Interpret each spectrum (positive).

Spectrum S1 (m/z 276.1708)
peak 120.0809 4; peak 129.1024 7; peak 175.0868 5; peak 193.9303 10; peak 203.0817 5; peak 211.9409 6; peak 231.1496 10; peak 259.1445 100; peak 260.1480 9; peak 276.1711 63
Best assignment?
Likely formula C15H21N3O2 ([M+H]+, ion C15H22N3O2+). Likely class: Carboxylic acids and derivatives. Estimated probability 0.71. Eluted at 67 s.
Possible structures for C15H21N3O2 [M+H]+ (probability): 0.39 3-(4-aminobutyl)-6-benzylpiperazine-2,5-dione, NCCCCC1NC(=O)C(Cc2ccccc2)NC1=O | 0.61 other
Annotated peaks: 120.0809 = C8H10N+ | 129.1024 = C6H13N2O+ | 175.0868 = C10H11N2O+ | 203.0817 = C11H11N2O2+ (loss of C4H11N) | 231.1496 = C14H19N2O+ (loss of CH3NO) | 259.1445 = C15H19N2O2+ (loss of NH3) | 276.1711 = C15H22N3O2+ precursor

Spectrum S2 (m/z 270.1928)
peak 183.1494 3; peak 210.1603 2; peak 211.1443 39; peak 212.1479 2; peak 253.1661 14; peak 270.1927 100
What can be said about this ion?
Likely formula C12H23N5O2 ([M+H]+, ion C12H24N5O2+). Estimated probability 0.99. Eluted at 51 s.
Possible structures for C12H23N5O2 [M+H]+ (probability): 0.43 cyclo(L-Leu-Arg), CC(C)CC1NC(=O)C(CCCNC(=N)N)NC1=O | 0.04 CCC(C)C1NC(=O)C(CCCNC(=N)N)NC1=O (in silico) | 0.53 other
Annotated peaks: 183.1494 = C10H19N2O+ (loss of C2H5N3O) | 210.1603 = C11H20N3O+ (loss of CH4N2O) | 211.1443 = C11H19N2O2+ (loss of CH5N3) | 253.1661 = C12H21N4O2+ (loss of NH3) | 270.1927 = C12H24N5O2+ precursor

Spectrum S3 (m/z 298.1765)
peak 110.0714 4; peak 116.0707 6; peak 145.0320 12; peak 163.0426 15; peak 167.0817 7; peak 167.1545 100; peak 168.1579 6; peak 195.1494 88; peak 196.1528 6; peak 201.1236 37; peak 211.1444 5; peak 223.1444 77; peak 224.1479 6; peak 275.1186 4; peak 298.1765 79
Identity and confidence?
Tentative composition C14H24N3O4+. Estimated probability 0.52. Eluted at 92 s.
Annotated peaks: 110.0714 = C5H8N3+ | 116.0707 = C5H10NO2+ | 167.0817 = C8H11N2O2+ | 167.1545 = C10H19N2+ | 195.1494 = C11H19N2O+ | 201.1236 = C9H17N2O3+ (loss of C5H7NO) | 211.1444 = C11H19N2O2+ (loss of C3H5NO2) | 223.1444 = C12H19N2O2+ (loss of C2H5NO2) | 298.1765 = C14H24N3O4+ precursor

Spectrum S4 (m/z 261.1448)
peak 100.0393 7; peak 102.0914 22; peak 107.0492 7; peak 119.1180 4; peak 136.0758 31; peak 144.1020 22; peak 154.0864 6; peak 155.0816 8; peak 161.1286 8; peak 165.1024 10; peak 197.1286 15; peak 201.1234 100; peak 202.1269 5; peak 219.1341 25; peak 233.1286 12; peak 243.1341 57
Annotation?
The ion is C11H21N2O5+. Likely class: Fatty Acyls. Estimated probability 1.00. Eluted at 87 s.
Annotated peaks: 100.0393 = C4H6NO2+ | 102.0914 = C5H12NO+ | 107.0492 = C7H7O+ | 119.1180 = C5H15N2O+ | 136.0758 = C8H10NO+ | 144.1020 = C7H14NO2+ | 154.0864 = C8H12NO2+ | 155.0816 = C7H11N2O2+ | 161.1286 = C7H17N2O2+ | 165.1024 = C9H13N2O+ (loss of C2H8O4) | 197.1286 = C10H17N2O2+ (loss of CH2O2 + H2O) | 201.1234 = C9H17N2O3+ (loss of C2H4O2) | 219.1341 = C9H19N2O4+ (loss of C2H2O) | 243.1341 = C11H19N2O4+ (loss of H2O)

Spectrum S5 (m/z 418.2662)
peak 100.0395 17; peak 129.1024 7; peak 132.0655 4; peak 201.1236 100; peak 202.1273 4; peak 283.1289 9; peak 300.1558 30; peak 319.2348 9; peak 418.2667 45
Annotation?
The ion is C18H36N5O6+. Estimated probability 1.00. Eluted at 67 s.
Annotated peaks: 100.0395 = C4H6NO2+ | 129.1024 = C6H13N2O+ | 132.0655 = C5H10NO3+ | 201.1236 = C9H17N2O3+ | 300.1558 = C13H22N3O5+ | 319.2348 = C14H31N4O4+ (loss of C4H5NO2) | 418.2667 = C18H36N5O6+ precursor

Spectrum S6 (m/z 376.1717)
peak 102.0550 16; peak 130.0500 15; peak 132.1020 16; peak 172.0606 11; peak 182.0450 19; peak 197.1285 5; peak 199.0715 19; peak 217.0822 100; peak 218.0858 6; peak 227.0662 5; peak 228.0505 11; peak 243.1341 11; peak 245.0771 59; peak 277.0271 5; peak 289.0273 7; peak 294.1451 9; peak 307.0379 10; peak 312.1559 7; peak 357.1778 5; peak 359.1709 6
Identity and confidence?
Likely formula C15H25N3O8 ([M+H]+, ion C15H26N3O8+). Estimated probability 0.99. Eluted at 71 s.
Annotated peaks: 102.0550 = C4H8NO2+ | 130.0500 = C5H8NO3+ | 132.1020 = C6H14NO2+ | 172.0606 = C7H10NO4+ | 182.0450 = C8H8NO4+ | 197.1285 = C10H17N2O2+ | 199.0715 = C8H11N2O4+ | 217.0822 = C8H13N2O5+ | 227.0662 = C9H11N2O5+ | 228.0505 = C9H10NO6+ | 243.1341 = C11H19N2O4+ | 245.0771 = C9H13N2O6+ | 294.1451 = C14H20N3O4+ (loss of CH6O4) | 312.1559 = C14H22N3O5+ (loss of CH2O2 + H2O)

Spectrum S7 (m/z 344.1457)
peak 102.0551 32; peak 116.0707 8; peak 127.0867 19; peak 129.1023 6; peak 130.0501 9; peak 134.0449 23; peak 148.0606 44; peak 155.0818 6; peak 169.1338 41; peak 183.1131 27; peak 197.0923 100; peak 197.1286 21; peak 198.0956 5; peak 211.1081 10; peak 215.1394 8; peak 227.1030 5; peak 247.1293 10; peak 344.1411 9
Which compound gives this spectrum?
Likely formula C14H21N3O7 ([M+H]+, ion C14H22N3O7+). Estimated probability 0.96. Eluted at 40 s.
Annotated peaks: 102.0551 = C4H8NO2+ | 116.0707 = C5H10NO2+ | 127.0867 = C6H11N2O+ | 129.1023 = C6H13N2O+ | 130.0501 = C5H8NO3+ | 134.0449 = C4H8NO4+ | 148.0606 = C5H10NO4+ | 155.0818 = C7H11N2O2+ | 169.1338 = C9H17N2O+ | 183.1131 = C9H15N2O2+ | 197.0923 = C9H13N2O3+ | 197.1286 = C10H17N2O2+ | 211.1081 = C10H15N2O3+ | 215.1394 = C10H19N2O3+ | 227.1030 = C10H15N2O4+ | 247.1293 = C10H19N2O5+ (loss of C4H3NO2)

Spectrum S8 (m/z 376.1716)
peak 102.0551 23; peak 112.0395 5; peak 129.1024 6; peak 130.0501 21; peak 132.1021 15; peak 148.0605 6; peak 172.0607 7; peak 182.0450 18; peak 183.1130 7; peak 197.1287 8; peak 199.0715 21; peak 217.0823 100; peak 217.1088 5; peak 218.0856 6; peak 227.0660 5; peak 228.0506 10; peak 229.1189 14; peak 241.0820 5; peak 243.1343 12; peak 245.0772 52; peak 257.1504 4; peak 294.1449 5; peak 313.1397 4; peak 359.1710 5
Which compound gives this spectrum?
Likely formula C15H25N3O8 ([M+H]+, ion C15H26N3O8+). Estimated probability 0.98. Eluted at 64 s.
Annotated peaks: 102.0551 = C4H8NO2+ | 112.0395 = C5H6NO2+ | 129.1024 = C6H13N2O+ | 130.0501 = C5H8NO3+ | 132.1021 = C6H14NO2+ | 148.0605 = C5H10NO4+ | 172.0607 = C7H10NO4+ | 182.0450 = C8H8NO4+ | 183.1130 = C9H15N2O2+ | 197.1287 = C10H17N2O2+ | 199.0715 = C8H11N2O4+ | 217.0823 = C8H13N2O5+ | 227.0660 = C9H11N2O5+ | 228.0506 = C9H10NO6+ | 229.1189 = C10H17N2O4+ | 241.0820 = C10H13N2O5+ | 243.1343 = C11H19N2O4+ | 245.0772 = C9H13N2O6+ | 257.1504 = C12H21N2O4+ | 294.1449 = C14H20N3O4+ (loss of CH6O4) | 313.1397 = C14H21N2O6+ (loss of CH5NO2)

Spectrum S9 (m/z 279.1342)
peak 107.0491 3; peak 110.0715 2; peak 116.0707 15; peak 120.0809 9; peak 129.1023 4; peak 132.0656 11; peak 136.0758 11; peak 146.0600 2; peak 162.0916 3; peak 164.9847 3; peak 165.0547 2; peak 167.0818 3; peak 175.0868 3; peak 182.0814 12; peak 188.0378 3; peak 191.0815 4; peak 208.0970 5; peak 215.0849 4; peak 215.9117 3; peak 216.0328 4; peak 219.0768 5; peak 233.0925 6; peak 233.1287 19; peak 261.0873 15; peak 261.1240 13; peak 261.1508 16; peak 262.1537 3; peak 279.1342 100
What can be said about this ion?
Likely formula C14H18N2O4 ([M+H]+, ion C14H19N2O4+). Estimated probability 0.97. Eluted at 38 s.
Possible structures for C14H18N2O4 [M+H]+ (probability): 0.43 prolyltyrosine, O=C(O)C(Cc1ccc(O)cc1)NC(=O)C1CCCN1 | 0.57 other
Annotated peaks: 107.0491 = C7H7O+ | 116.0707 = C5H10NO2+ | 120.0809 = C8H10N+ | 129.1023 = C6H13N2O+ | 132.0656 = C5H10NO3+ | 136.0758 = C8H10NO+ | 146.0600 = C9H8NO+ | 162.0916 = C10H12NO+ | 165.0547 = C9H9O3+ | 167.0818 = C8H11N2O2+ | 175.0868 = C10H11N2O+ | 182.0814 = C9H12NO3+ (loss of C5H7NO) | 191.0815 = C10H11N2O2+ (loss of C4H8O2) | 208.0970 = C11H14NO3+ (loss of C3H5NO) | 219.0768 = C11H11N2O3+ (loss of C3H8O) | 233.0925 = C12H13N2O3+ (loss of C2H6O) | 233.1287 = C13H17N2O2+ (loss of CH2O2) | 261.1240 = C14H17N2O3+ (loss of H2O) | 279.1342 = C14H19N2O4+ precursor

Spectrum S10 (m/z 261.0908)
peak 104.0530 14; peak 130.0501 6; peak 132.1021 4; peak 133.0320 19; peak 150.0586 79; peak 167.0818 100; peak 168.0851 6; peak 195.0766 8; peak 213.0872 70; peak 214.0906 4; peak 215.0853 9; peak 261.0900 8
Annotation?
Tentative: PyroGlu-Met (C10H16N2O4S, [M+H]+), CSCCC(NC(=O)C1CCC(=O)N1)C(=O)O, or a close isomer. Eluted at 69 s.
Annotated peaks: 104.0530 = C4H10NS+ | 130.0501 = C5H8NO3+ | 132.1021 = C6H14NO2+ | 133.0320 = C5H9O2S+ | 150.0586 = C5H12NO2S+ | 167.0818 = C8H11N2O2+ (loss of C2H6O2S) | 195.0766 = C9H11N2O3+ (loss of CH6OS) | 213.0872 = C9H13N2O4+ (loss of CH4S) | 215.0853 = C9H15N2O2S+ (loss of CH2O2) | 261.0900 = C10H17N2O4S+ precursor

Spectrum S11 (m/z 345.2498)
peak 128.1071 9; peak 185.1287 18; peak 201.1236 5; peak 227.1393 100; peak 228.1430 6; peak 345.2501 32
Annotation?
Likely formula C16H32N4O4 ([M+H]+, ion C16H33N4O4+). Estimated probability 0.97. Eluted at 57 s.
Possible structures for C16H32N4O4 [M+H]+ (probability): 0.19 CC(=O)NCCCCCNC(=O)CCC(=O)N(O)CCCCCN (in silico) | 0.81 other
Annotated peaks: 128.1071 = C7H14NO+ | 185.1287 = C9H17N2O2+ | 201.1236 = C9H17N2O3+ | 227.1393 = C11H19N2O3+ | 345.2501 = C16H33N4O4+ precursor

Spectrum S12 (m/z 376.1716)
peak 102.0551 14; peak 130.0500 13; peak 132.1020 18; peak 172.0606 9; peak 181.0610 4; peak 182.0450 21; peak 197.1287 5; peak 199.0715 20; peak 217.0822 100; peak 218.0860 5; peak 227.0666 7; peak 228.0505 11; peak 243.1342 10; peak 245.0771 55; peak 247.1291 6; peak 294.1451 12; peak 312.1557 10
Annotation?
Likely formula C15H25N3O8 ([M+H]+, ion C15H26N3O8+). Estimated probability 1.00. Eluted at 76 s.
Annotated peaks: 102.0551 = C4H8NO2+ | 130.0500 = C5H8NO3+ | 132.1020 = C6H14NO2+ | 172.0606 = C7H10NO4+ | 181.0610 = C8H9N2O3+ | 182.0450 = C8H8NO4+ | 197.1287 = C10H17N2O2+ | 199.0715 = C8H11N2O4+ | 217.0822 = C8H13N2O5+ | 227.0666 = C9H11N2O5+ | 228.0505 = C9H10NO6+ | 243.1342 = C11H19N2O4+ | 245.0771 = C9H13N2O6+ | 247.1291 = C10H19N2O5+ | 294.1451 = C14H20N3O4+ (loss of CH6O4) | 312.1557 = C14H22N3O5+ (loss of CH2O2 + H2O)

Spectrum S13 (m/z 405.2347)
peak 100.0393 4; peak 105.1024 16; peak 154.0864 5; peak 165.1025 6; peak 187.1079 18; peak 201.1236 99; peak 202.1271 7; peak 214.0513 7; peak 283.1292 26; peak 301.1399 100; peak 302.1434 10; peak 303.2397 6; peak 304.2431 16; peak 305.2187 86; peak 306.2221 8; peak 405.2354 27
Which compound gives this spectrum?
Likely formula C17H32N4O7 ([M+H]+, ion C17H33N4O7+). Estimated probability 1.00. Eluted at 73 s.
Possible structures for C17H32N4O7 [M+H]+ (probability): 0.16 NCCCCN(O)C(=O)CCC(=O)NCCCCCN(O)C(=O)CCC(=O)O (in silico) | 0.84 other
Annotated peaks: 100.0393 = C4H6NO2+ | 105.1024 = C4H13N2O+ | 154.0864 = C8H12NO2+ | 165.1025 = C9H13N2O+ | 187.1079 = C8H15N2O3+ | 201.1236 = C9H17N2O3+ | 301.1399 = C13H21N2O6+ | 303.2397 = C14H31N4O3+ | 305.2187 = C13H29N4O4+ | 405.2354 = C17H33N4O7+ precursor

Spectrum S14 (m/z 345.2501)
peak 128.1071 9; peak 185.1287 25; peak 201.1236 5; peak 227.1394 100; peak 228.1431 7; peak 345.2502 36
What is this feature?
Likely formula C16H32N4O4 ([M+H]+, ion C16H33N4O4+). Estimated probability 0.97. Eluted at 52 s.
Possible structures for C16H32N4O4 [M+H]+ (probability): 0.19 CC(=O)NCCCCCNC(=O)CCC(=O)N(O)CCCCCN (in silico) | 0.81 other
Annotated peaks: 128.1071 = C7H14NO+ | 185.1287 = C9H17N2O2+ | 201.1236 = C9H17N2O3+ | 227.1394 = C11H19N2O3+ | 345.2502 = C16H33N4O4+ precursor

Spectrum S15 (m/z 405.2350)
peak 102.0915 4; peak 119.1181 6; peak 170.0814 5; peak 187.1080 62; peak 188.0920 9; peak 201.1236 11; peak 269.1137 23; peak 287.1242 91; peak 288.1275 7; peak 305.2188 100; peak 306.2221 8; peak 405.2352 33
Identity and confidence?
Likely formula C17H32N4O7 ([M+H]+, ion C17H33N4O7+). Likely class: Fatty Acyls. Estimated probability 0.99. Eluted at 61 s.
Possible structures for C17H32N4O7 [M+H]+ (probability): 0.18 NCCCCCN(O)C(=O)CCC(=O)NCCCCN(O)C(=O)CCC(=O)O (in silico) | 0.82 other
Annotated peaks: 102.0915 = C5H12NO+ | 119.1181 = C5H15N2O+ | 170.0814 = C8H12NO3+ | 187.1080 = C8H15N2O3+ | 188.0920 = C8H14NO4+ | 201.1236 = C9H17N2O3+ | 287.1242 = C12H19N2O6+ | 305.2188 = C13H29N4O4+ | 405.2352 = C17H33N4O7+ precursor

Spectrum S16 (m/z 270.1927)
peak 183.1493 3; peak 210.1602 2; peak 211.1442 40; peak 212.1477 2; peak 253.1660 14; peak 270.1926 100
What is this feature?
Likely formula C12H23N5O2 ([M+H]+, ion C12H24N5O2+). Estimated probability 0.99. Eluted at 46 s.
Possible structures for C12H23N5O2 [M+H]+ (probability): 0.43 cyclo(L-Leu-Arg), CC(C)CC1NC(=O)C(CCCNC(=N)N)NC1=O | 0.04 CCC(C)C1NC(=O)C(CCCNC(=N)N)NC1=O (in silico) | 0.53 other
Annotated peaks: 183.1493 = C10H19N2O+ (loss of C2H5N3O) | 210.1602 = C11H20N3O+ (loss of CH4N2O) | 211.1442 = C11H19N2O2+ (loss of CH5N3) | 253.1660 = C12H21N4O2+ (loss of NH3) | 270.1926 = C12H24N5O2+ precursor

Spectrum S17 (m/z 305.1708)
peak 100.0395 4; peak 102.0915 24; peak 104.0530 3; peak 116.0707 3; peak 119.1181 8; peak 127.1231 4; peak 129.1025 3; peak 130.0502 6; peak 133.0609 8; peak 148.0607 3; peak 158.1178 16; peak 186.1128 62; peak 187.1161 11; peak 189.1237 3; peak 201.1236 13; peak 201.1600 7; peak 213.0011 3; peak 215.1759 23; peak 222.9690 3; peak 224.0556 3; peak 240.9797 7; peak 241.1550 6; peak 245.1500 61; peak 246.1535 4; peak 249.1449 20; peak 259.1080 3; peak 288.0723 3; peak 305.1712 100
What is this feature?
Likely formula C13H24N2O6 ([M+H]+, ion C13H25N2O6+). Estimated probability 0.84. Eluted at 39 s.
Annotated peaks: 100.0395 = C4H6NO2+ | 102.0915 = C5H12NO+ | 116.0707 = C5H10NO2+ | 119.1181 = C5H15N2O+ | 127.1231 = C7H15N2+ | 129.1025 = C6H13N2O+ | 130.0502 = C5H8NO3+ | 133.0609 = C4H9N2O3+ | 148.0607 = C5H10NO4+ | 158.1178 = C8H16NO2+ | 186.1128 = C9H16NO3+ | 189.1237 = C8H17N2O3+ | 201.1236 = C9H17N2O3+ | 201.1600 = C10H21N2O2+ | 215.1759 = C11H23N2O2+ (loss of C2H2O4) | 241.1550 = C12H21N2O3+ (loss of CH2O2 + H2O) | 245.1500 = C11H21N2O4+ (loss of C2H4O2) | 249.1449 = C10H21N2O5+ (loss of C3H4O) | 305.1712 = C13H25N2O6+ precursor

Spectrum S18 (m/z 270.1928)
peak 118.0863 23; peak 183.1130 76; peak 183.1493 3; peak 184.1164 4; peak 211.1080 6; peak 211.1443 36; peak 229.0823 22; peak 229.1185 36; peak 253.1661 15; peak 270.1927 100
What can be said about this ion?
Likely formula C12H23N5O2 ([M+H]+, ion C12H24N5O2+). Estimated probability 0.96. Eluted at 62 s.
Possible structures for C12H23N5O2 [M+H]+ (probability): 0.50 cyclo(L-Leu-Arg), CC(C)CC1NC(=O)C(CCCNC(=N)N)NC1=O | 0.06 CCC(C)C1NC(=O)C(CCCNC(=N)N)NC1=O (in silico) | 0.44 other
Annotated peaks: 118.0863 = C5H12NO2+ | 183.1130 = C9H15N2O2+ (loss of C3H9N3) | 183.1493 = C10H19N2O+ (loss of C2H5N3O) | 211.1443 = C11H19N2O2+ (loss of CH5N3) | 253.1661 = C12H21N4O2+ (loss of NH3) | 270.1927 = C12H24N5O2+ precursor

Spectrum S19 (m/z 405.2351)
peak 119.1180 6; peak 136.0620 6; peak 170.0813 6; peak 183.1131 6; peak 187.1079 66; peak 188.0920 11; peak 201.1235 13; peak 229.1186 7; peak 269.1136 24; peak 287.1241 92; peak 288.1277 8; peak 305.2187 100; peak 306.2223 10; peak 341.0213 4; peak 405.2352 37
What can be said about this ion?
Likely formula C17H32N4O7 ([M+H]+, ion C17H33N4O7+). Likely class: Fatty Acyls. Estimated probability 0.99. Eluted at 56 s.
Possible structures for C17H32N4O7 [M+H]+ (probability): 0.18 NCCCCCN(O)C(=O)CCC(=O)NCCCCN(O)C(=O)CCC(=O)O (in silico) | 0.82 other
Annotated peaks: 119.1180 = C5H15N2O+ | 170.0813 = C8H12NO3+ | 183.1131 = C9H15N2O2+ | 187.1079 = C8H15N2O3+ | 188.0920 = C8H14NO4+ | 201.1235 = C9H17N2O3+ | 229.1186 = C10H17N2O4+ | 287.1241 = C12H19N2O6+ | 305.2187 = C13H29N4O4+ | 405.2352 = C17H33N4O7+ precursor

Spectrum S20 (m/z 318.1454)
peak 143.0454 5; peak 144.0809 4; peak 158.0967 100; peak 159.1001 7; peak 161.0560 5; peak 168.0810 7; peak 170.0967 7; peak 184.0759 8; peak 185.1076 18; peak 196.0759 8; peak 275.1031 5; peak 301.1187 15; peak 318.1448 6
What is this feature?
Likely formula C16H19N3O4 ([M+H]+, ion C16H20N3O4+). Likely class: Harmala alkaloids. Estimated probability 1.00. Eluted at 82 s.
Possible structures for C16H19N3O4 [M+H]+ (probability): 0.14 CC1NC(C(=O)NC(CO)C(=O)O)Cc2c1[nH]c1ccccc21 (in silico) | 0.86 other
Annotated peaks: 143.0454 = C5H7N2O3+ | 144.0809 = C10H10N+ | 158.0967 = C11H12N+ | 161.0560 = C5H9N2O4+ | 168.0810 = C12H10N+ | 170.0967 = C12H12N+ | 184.0759 = C12H10NO+ | 185.1076 = C12H13N2+ | 196.0759 = C13H10NO+ | 275.1031 = C14H15N2O4+ (loss of C2H5N) | 301.1187 = C16H17N2O4+ (loss of NH3) | 318.1448 = C16H20N3O4+ precursor

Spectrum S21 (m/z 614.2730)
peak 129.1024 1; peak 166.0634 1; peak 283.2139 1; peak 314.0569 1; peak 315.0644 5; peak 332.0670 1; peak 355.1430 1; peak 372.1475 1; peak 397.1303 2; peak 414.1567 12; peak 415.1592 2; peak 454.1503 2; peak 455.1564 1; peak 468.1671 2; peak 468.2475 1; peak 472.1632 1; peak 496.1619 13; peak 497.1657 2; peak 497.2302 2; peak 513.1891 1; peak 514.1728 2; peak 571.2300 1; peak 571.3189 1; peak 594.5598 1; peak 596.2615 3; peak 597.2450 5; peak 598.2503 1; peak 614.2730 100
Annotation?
Level 4: C30H37F2N7O3S | [M+H]+. Eluted at 55 s.
Annotated peaks: 129.1024 = C6H13N2O+ | 332.0670 = C16H12F2N3OS+ | 372.1475 = C18H19FN5O3+ | 397.1303 = C21H19F2N4S+ | 454.1503 = C23H22F2N5OS+ | 496.1619 = C25H24F2N5O2S+ | 497.2302 = C26H31F2N6S+ | 513.1891 = C25H27F2N6O2S+ | 514.1728 = C25H26F2N5O3S+ | 571.2300 = C28H33F2N6O3S+ (loss of C2H5N) | 596.2615 = C30H36F2N7O2S+ (loss of H2O) | 597.2450 = C30H35F2N6O3S+ (loss of NH3) | 614.2730 = C30H38F2N7O3S+ precursor

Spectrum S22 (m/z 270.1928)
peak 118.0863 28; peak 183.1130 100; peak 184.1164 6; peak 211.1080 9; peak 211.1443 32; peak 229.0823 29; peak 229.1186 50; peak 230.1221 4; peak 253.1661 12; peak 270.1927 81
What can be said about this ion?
Likely formula C12H23N5O2 ([M+H]+, ion C12H24N5O2+). Estimated probability 0.95. Eluted at 57 s.
Possible structures for C12H23N5O2 [M+H]+ (probability): 0.50 cyclo(L-Leu-Arg), CC(C)CC1NC(=O)C(CCCNC(=N)N)NC1=O | 0.06 CCC(C)C1NC(=O)C(CCCNC(=N)N)NC1=O (in silico) | 0.44 other
Annotated peaks: 118.0863 = C5H12NO2+ | 183.1130 = C9H15N2O2+ (loss of C3H9N3) | 211.1443 = C11H19N2O2+ (loss of CH5N3) | 253.1661 = C12H21N4O2+ (loss of NH3) | 270.1927 = C12H24N5O2+ precursor

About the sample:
Organism: Flavobacterium sp. CF108
Mass spectrometer: Q Exactive
Preparation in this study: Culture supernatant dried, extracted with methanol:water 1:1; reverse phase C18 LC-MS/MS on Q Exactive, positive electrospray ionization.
Extract: methanol-water (1:1)
Method: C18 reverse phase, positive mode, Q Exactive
Medium: R2A
Material: culture supernatant
Strain: Flavobacterium sp. CF108
Data set: Populus trees 153 microbial isolates
Accession: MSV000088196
